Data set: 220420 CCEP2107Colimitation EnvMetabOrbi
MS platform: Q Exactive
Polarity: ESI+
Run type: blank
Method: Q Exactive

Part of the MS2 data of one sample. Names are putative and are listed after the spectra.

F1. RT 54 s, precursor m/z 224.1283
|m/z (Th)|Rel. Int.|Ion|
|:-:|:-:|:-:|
|79.0545|7|C6H7+|
|91.0543|4|C7H7+|
|93.0700|27|C7H9+|
|95.0493|1||
|119.0493|3|C8H7O+|
|121.0649|16|C8H9O+|
|129.0551|1||
|137.9643|2||
|150.0268|2||
|155.9745|5||
|156.9829|2||
|157.0497|1||
|159.9458|1||
|164.0707|3|C9H10NO2+|
|165.0548|35|C9H9O3+|
|177.9567|4||
|192.0656|1||
|200.9731|5||
|206.1178|2|C12H16NO2+|
|206.1552|1||
|207.1016|1||
|224.1284|100|C12H18NO3+ precursor|
F2. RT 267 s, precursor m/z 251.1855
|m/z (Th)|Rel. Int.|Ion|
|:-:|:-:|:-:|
|80.9481|8||
|99.0804|3||
|117.0911|100|C6H13O2+|
|135.1016|3||
|173.0957|2||
|175.1333|14|C9H19O3+|
|177.0910|2||
|191.1064|3||
|193.1447|3||
|233.1169|3||
|233.1540|2||
|251.1855|20|C12H27O5+ precursor|
F3. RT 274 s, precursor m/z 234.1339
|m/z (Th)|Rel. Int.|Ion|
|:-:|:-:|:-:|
|83.0493|3||
|89.0598|3||
|101.0599|3||
|111.0442|18|C6H7O2+|
|129.0547|5|C6H9O3+|
|155.0704|31|C8H11O3+|
|173.0811|45|C8H13O4+|
|188.0913|2||
|199.0967|7|C10H15O4+|
|217.1073|100|C10H17O5+|
F4. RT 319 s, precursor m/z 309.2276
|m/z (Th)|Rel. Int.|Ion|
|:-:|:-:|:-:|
|80.0098|4||
|80.9479|14||
|103.9549|5||
|105.0351|5||
|107.0860|5|C8H11+|
|113.0697|5||
|115.0757|7|C6H11O2+|
|117.0911|100|C6H13O2+|
|149.0963|5|C10H13O+|
|175.1329|20|C9H19O3+|
|221.1179|6||
|222.0176|5||
F5. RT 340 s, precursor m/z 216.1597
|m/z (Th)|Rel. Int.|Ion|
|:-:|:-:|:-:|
|79.0545|3|C6H7+|
|81.0700|5|C6H9+|
|93.0700|6|C7H9+|
|95.0857|4|C7H11+|
|97.0649|6|C6H9O+|
|100.0759|3|C5H10NO+|
|107.0856|7|C8H11+|
|109.1012|3|C8H13+|
|111.0807|3|C7H11O+|
|111.1170|2|C8H15+|
|114.0914|3||
|121.1013|3||
|135.1169|29|C10H15+|
|145.1015|3||
|152.1435|26|C10H18N+|
|153.1275|15|C10H17O+|
|163.1118|5|C11H15O+|
|170.1542|8|C10H20NO+|
|180.1383|15|C11H18NO+|
|181.1226|4|C11H17O2+|
|198.1490|100|C11H20NO2+|
|199.1333|4|C11H19O3+|
F6. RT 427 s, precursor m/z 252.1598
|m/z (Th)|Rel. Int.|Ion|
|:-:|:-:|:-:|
|75.0444|2||
|91.0543|2||
|121.0645|3||
|149.0599|100|C9H9O2+|
|179.0704|22|C10H11O3+|
|220.1334|94|C13H18NO2+|
|252.1595|61|C14H22NO3+ precursor|
F7. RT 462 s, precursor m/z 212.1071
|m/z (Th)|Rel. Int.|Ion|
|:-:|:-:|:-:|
|91.0544|100|C7H7+|
|96.0810|4||
|98.0966|3||
|105.0337|23|C7H5O+|
|126.1278|5||
|134.0600|2||
|141.1387|7||
|167.1539|5||
|212.1075|27|C14H14NO+ precursor|
F8. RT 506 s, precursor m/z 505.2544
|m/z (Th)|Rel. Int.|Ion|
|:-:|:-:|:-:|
|80.9479|3||
|83.0856|7|C6H11+|
|86.1014|3||
|97.1013|8|C7H13+|
|98.0927|2||
|111.1170|4|C8H15+|
|161.1198|2||
|176.9925|51|C3H7NaO5P+|
|195.0032|93|C3H9NaO6P+|
|266.2792|2||
|269.0413|4||
|311.2590|42|C19H35O3+|
|314.7208|5||
|314.7617|8||
|314.7942|5||
|351.2495|5||
|413.2070|18|C19H35NaO6P+|
|431.2169|7|C19H37NaO7P+|
|487.2425|9|C22H41NaO8P+|
|505.2542|100|C22H43NaO9P+ precursor|
F9. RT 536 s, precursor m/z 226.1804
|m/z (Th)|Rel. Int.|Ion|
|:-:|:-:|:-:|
|81.0701|4|C6H9+|
|83.0858|3||
|91.0544|100|C7H7+|
|95.0857|3||
|97.1013|2||
|107.0857|2||
|121.1012|2||
|148.0758|8||
|163.1483|5|C12H19+|
|180.1748|12|C12H22N+|
|181.1013|9||
|208.1703|2||
|226.1805|13|C13H24NO2+ precursor|
F10. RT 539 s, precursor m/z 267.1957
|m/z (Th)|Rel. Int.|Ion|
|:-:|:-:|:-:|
|79.0544|8|C6H7+|
|80.9482|17||
|81.0701|18|C6H9+|
|91.0542|11|C7H7+|
|93.0698|16|C7H9+|
|95.0491|53|C6H7O+|
|95.0858|19|C7H11+|
|97.0650|13|C6H9O+|
|105.0699|13|C8H9+|
|107.0856|19|C8H11+|
|109.1011|13|C8H13+|
|119.0858|11|C9H11+|
|121.1016|7|C9H13+|
|133.1016|13|C10H13+|
|135.1171|9|C10H15+|
|161.0967|7||
|173.1329|11|C13H17+|
|207.1009|12||
|207.1749|16|C14H23O+|
|239.2002|12|C15H27O2+|
|249.1853|100|C16H25O2+|
|267.1960|97|C16H27O3+ precursor|
F11. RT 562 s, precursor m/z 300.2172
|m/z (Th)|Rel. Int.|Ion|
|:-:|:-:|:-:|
|81.0700|5|C6H9+|
|85.1012|11|C6H13+|
|89.0598|7||
|91.0544|25|C7H7+|
|93.0698|4|C7H9+|
|105.0701|7|C8H9+|
|107.0857|8|C8H11+|
|109.1013|16|C8H13+|
|113.0963|15||
|117.0700|12|C9H9+|
|131.0858|13|C10H11+|
|133.1013|29|C10H13+|
|135.0803|11|C9H11O+|
|151.1121|13|C10H15O+|
|165.1276|36||
|169.1226|27||
|201.1644|6|C15H21+|
|219.1746|40|C15H23O+|
|247.1695|68|C16H23O2+|
|265.1801|77|C16H25O3+|
|282.2795|9||
|283.1909|100|C16H27O4+|
F12. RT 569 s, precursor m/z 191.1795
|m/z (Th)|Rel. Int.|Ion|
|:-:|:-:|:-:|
|79.0545|8|C6H7+|
|83.0858|17|C6H11+|
|91.0543|17|C7H7+|
|93.0700|31|C7H9+|
|95.0856|5|C7H11+|
|97.1014|2||
|105.0700|12|C8H9+|
|105.9631|2||
|107.0856|60|C8H11+|
|109.0651|3||
|109.1015|4||
|117.0699|2||
|119.0857|36|C9H11+|
|120.0936|6||
|121.1013|33|C9H13+|
|133.1013|9|C10H13+|
|135.1170|100|C10H15+|
|137.0964|5||
|148.1246|3||
|149.1327|11|C11H17+|
|191.1795|14|C14H23+ precursor|
F13. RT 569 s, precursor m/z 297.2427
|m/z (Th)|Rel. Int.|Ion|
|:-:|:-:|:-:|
|80.9482|13||
|81.0701|7|C6H9+|
|82.9451|6||
|83.0857|17|C6H11+|
|90.9767|9||
|93.0698|17|C7H9+|
|95.0856|16|C7H11+|
|97.0648|6|C6H9O+|
|107.0857|41|C8H11+|
|109.1015|17|C8H13+|
|111.0805|15|C7H11O+|
|119.0857|7|C9H11+|
|121.1012|29|C9H13+|
|123.1173|6|C9H15+|
|135.1169|100|C10H15+|
|137.1326|8|C10H17+|
|141.0910|8|C8H13O2+|
|149.1327|13|C11H17+|
|153.1275|15|C10H17O+|
|167.1431|5|C11H19O+|
|191.1795|30|C14H23+|
|209.1901|30|C14H25O+|
F14. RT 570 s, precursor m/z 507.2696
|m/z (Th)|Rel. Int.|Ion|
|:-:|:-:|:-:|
|81.0701|4||
|83.0857|4|C6H11+|
|85.1014|6|C6H13+|
|95.0856|7|C7H11+|
|109.1012|4||
|115.0369|4|C3H8NaO3+|
|120.9662|3||
|176.9925|48|C3H7NaO5P+|
|195.0031|100|C3H9NaO6P+|
|269.0393|6||
|313.2741|64|C19H37O3+|
|314.7400|2||
|353.2670|5|C19H38NaO4+|
|371.1637|3||
|415.2220|15|C19H37NaO6P+|
|433.2332|5|C19H39NaO7P+|
|489.2600|10|C22H43NaO8P+|
|507.2698|100|C22H45NaO9P+ precursor|
F15. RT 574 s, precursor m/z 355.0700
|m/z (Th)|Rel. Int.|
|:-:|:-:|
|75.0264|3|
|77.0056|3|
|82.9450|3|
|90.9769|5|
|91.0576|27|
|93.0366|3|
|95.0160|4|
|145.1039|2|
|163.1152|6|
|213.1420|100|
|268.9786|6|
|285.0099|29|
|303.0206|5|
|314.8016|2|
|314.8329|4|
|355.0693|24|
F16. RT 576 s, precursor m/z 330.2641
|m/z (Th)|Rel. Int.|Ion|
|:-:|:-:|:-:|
|79.0544|13|C6H7+|
|81.0701|39|C6H9+|
|83.0857|15|C6H11+|
|93.0700|15|C7H9+|
|95.0856|57|C7H11+|
|97.1014|15|C7H13+|
|107.0857|15|C8H11+|
|109.1016|38|C8H13+|
|121.1012|33|C9H13+|
|123.1169|23|C9H15+|
|125.0962|52|C8H13O+|
|135.1170|32|C10H15+|
|137.1328|20|C10H17+|
|147.1168|23|C11H15+|
|149.1326|30|C11H17+|
|161.1329|13|C12H17+|
|175.1484|17|C13H19+|
|189.1125|15|C9H17O4+|
|231.2111|100|C17H27+|
|249.2226|41|C17H29O+|
|277.2161|69|C18H29O2+|
|295.2275|79|C18H31O3+|
F17. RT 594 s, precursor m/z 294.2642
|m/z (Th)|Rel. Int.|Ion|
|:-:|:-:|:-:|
|80.9480|4||
|85.1014|16|C6H13+|
|87.0441|3||
|89.0599|100||
|90.9768|5||
|107.0705|5|C4H11O3+|
|115.1116|3||
|133.0860|29||
|151.0967|82|C6H15O4+|
|161.0961|2||
|171.1372|3||
|184.8892|3||
|203.1071|2||
|215.2010|3||
|221.1182|4||
|277.2374|32|C15H33O4+|
F18. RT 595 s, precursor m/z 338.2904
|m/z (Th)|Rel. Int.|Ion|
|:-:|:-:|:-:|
|85.1014|17|C6H13+|
|89.0599|100||
|91.8894|3||
|105.9834|3||
|107.0702|7|C4H11O3+|
|133.0862|42||
|151.0965|4||
|169.8724|3||
|177.1122|9||
|195.1228|50|C8H19O5+|
|215.2008|5||
|321.2645|55|C17H37O5+|
F19. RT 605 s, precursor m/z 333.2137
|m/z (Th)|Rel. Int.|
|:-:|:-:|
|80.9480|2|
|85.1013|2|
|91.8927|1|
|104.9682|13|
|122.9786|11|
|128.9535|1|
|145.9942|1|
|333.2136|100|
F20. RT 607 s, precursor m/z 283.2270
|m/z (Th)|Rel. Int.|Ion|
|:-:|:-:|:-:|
|79.0544|10|C6H7+|
|81.0701|55|C6H9+|
|93.0700|20|C7H9+|
|95.0493|11|C6H7O+|
|95.0857|13|C7H11+|
|105.0700|6|C8H9+|
|107.0857|13|C8H11+|
|109.1013|9|C8H13+|
|121.0647|9|C8H9O+|
|121.1012|16|C9H13+|
|123.1169|29|C9H15+|
|133.1010|7|C10H13+|
|135.0807|24|C9H11O+|
|135.1165|8|C10H15+|
|141.1275|100|C9H17O+|
|149.0961|8|C10H13O+|
|205.1944|8|C15H25+|
|215.1794|19|C16H23+|
|223.2059|33|C15H27O+|
|233.1902|26|C16H25O+|
|251.2008|75|C16H27O2+|
|283.2281|19|C17H31O3+ precursor|
F21. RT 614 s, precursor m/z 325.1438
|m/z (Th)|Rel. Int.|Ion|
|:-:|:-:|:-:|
|80.9480|2||
|165.0700|5|C13H9+|
|178.0779|4||
|179.0857|100|C14H11+|
|205.0651|21|C15H9O+|
|207.1171|37|C16H15+|
|223.0753|3||
|237.1121|3||
|251.1072|7|C17H15O2+|
|314.8059|2||
F22. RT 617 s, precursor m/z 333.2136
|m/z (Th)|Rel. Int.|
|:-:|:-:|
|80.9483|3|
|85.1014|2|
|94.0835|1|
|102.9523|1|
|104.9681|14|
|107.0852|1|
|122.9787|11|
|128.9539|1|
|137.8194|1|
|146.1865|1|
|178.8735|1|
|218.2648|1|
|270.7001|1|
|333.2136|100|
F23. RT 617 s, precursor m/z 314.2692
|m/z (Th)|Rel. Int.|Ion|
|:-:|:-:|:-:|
|95.0861|26|C7H11+|
|121.1015|33|C9H13+|
|230.9483|27||
|269.2684|34||
|279.2320|100|C18H31O2+|
|286.8362|25||
|296.3317|32||
F24. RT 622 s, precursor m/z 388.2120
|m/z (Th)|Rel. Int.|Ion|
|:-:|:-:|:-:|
|89.0599|7||
|89.0942|3||
|91.0544|100|C7H7+|
|101.0595|4||
|105.0335|16|C7H5O+|
|107.9667|3||
|116.0184|3||
|151.1462|3||
|163.0756|59|C10H11O2+|
|184.8892|9||
|288.8886|3||
|296.3318|61||
F25. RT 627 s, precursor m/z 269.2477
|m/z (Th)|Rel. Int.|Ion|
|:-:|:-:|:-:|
|81.0702|22|C6H9+|
|83.0857|28|C6H11+|
|85.0650|11|C5H9O+|
|93.0698|5|C7H9+|
|95.0857|42|C7H11+|
|97.1013|20|C7H13+|
|99.0804|5|C6H11O+|
|107.0855|20|C8H11+|
|109.1013|100|C8H13+|
|111.1170|18|C8H15+|
|121.1015|18|C9H13+|
|123.1169|69|C9H15+|
|127.1118|27|C8H15O+|
|135.1170|19|C10H15+|
|137.1327|44|C10H17+|
|149.1326|22||
|151.1485|13|C11H19+|
|163.1484|21||
|177.1639|12||
|191.1793|25|C14H23+|
|233.2273|15|C17H29+|
|269.2466|16|C17H33O2+ precursor|

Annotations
F1 (224.1283): Ion formula C12H18NO3+; adduct and structure open.
F2 (251.1855): C12H27O5+; most likely C12H26O5 as [M+H]+. No structure assigned. Class: Organooxygen compounds.
Structure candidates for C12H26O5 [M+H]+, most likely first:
CC(O)COCC(C)OC(C)COCC(C)O: 29%
Tetrapropylene glycol, CC(O)COC(C)COC(C)COC(C)CO: 18%
CC(O)COC(C)COCC(C)OCC(C)O: 17%
1-[2-[2-(2-hydroxypropoxy)propoxy]propoxy]propan-2-ol, CC(O)COCC(C)OCC(C)OCC(C)O: 9%
3-[3-[3-(3-hydroxypropoxy)propoxy]propoxy]propan-1-ol, OCCCOCCCOCCCOCCCO: 9%
not listed: 18%
F3 (234.1339): Ion formula C10H20NO5+; adduct and structure open.
F4 (309.2276): C15H33O6+; most likely C15H32O6 as [M+H]+. No structure assigned.
Structure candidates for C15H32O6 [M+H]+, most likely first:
PPG (5), CC(O)COC(C)COC(C)COC(C)COC(C)CO: 19%
OCCCOCCCOCCCOCCCOCCCO: 10%
CC(O)COCC(C)OC(C)COCC(C)OC(C)CO: 8%
CC(O)COC(C)COCC(C)OCC(C)OCC(C)O: 5%
CC(O)COCC(C)OCC(C)OCC(C)OCC(C)O (in silico): 3%
not listed: 55%
F5 (216.1597): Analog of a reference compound (CCCC(C)CC(CN)CC(=O)O); mass difference +27.9949, +CO. Likely C11H21NO3, observed as [M+H]+. The link is tentative.
F6 (252.1598): C14H22NO3+; most likely C14H21NO3 as [M+H]+. No structure assigned.
Structure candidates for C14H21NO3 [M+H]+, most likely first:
CCN(CC)C(=O)c1cccc(C(OC)OC)c1 (in silico): 14%
N,N-diethyl-4-methoxy-3-(methoxymethyl)benzamide, CCN(CC)C(=O)c1ccc(OC)c(COC)c1: 4%
not listed: 82%
F7 (212.1071): Ion formula C14H14NO+; adduct and structure open.
F8 (505.2544): Lipid LPG 16:1 (C22H43O9P, [M+Na]+); chains and positions are not fixed.
F9 (226.1804): Ion formula C13H24NO2+; adduct and structure open.
F10 (267.1957): Ion formula C16H27O3+; adduct and structure open.
F11 (300.2172): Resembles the [M+NH4]+ spectrum of Isolactarorufin (CC1(C)CC2C(C1)C(C)(O)C13CC1(COC3=O)C2O, m/z 284.1856); the precursor differs by +CH4. Likely C16H26O4, observed as [M+NH4]+. The link is tentative.
F12 (191.1795): Ion formula C14H23+; adduct and structure open.
F13 (297.2427): Ion formula C18H33O3+; adduct and structure open.
F14 (507.2696): Lipid LPG 16:0 (C22H45O9P, [M+Na]+); chains and positions are not fixed.
F15 (355.0700): Unknown.
F16 (330.2641): Ion formula C18H36NO4+; adduct and structure open.
F17 (294.2642): C15H36NO4+; most likely C15H32O4 as [M+NH4]+. No structure assigned.
Structure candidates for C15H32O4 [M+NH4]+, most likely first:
2-[2-(2-nonoxyethoxy)ethoxy]ethanol, CCCCCCCCCOCCOCCOCCO: 45%
2-[2-[2-(7-methyloctoxy)ethoxy]ethoxy]ethanol, CC(C)CCCCCCOCCOCCOCCO: 4%
not listed: 51%
F18 (338.2904): C17H40NO5+; most likely C17H36O5 as [M+NH4]+. No structure assigned.
Structure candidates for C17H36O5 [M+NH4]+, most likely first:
2-[2-[2-(2-nonoxyethoxy)ethoxy]ethoxy]ethanol, CCCCCCCCCOCCOCCOCCOCCO: 34%
2-[2-[2-[2-(7-methyloctoxy)ethoxy]ethoxy]ethoxy]ethanol, CC(C)CCCCCCOCCOCCOCCOCCO: 6%
not listed: 60%
F19 (333.2137): No confident match or formula.
F20 (283.2270): Ion formula C17H31O3+; adduct and structure open.
F21 (325.1438): C20H21O4+; most likely C20H20O4 as [M+H]+. No structure assigned.
Structure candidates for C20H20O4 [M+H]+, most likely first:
ethyl 9-(2-ethoxy-2-oxoethyl)fluorene-9-carboxylate, CCOC(=O)CC1(C(=O)OCC)c2ccccc2-c2ccccc21: 30%
CCOC(=O)C1(C(=O)OCC)Cc2ccccc2-c2ccccc21 (in silico): 8%
diethyl 2-(9H-fluoren-9-yl)propanedioate, CCOC(=O)C(C(=O)OCC)C1c2ccccc2-c2ccccc21: 7%
not listed: 55%
F22 (333.2136): Unknown.
F23 (314.2692): Ion formula C18H36NO3+; adduct and structure open.
F24 (388.2120): Ion formula C22H30NO5+; adduct and structure open.
F25 (269.2477): C17H33O2+; most likely C17H32O2 as [M+H]+. No structure assigned.
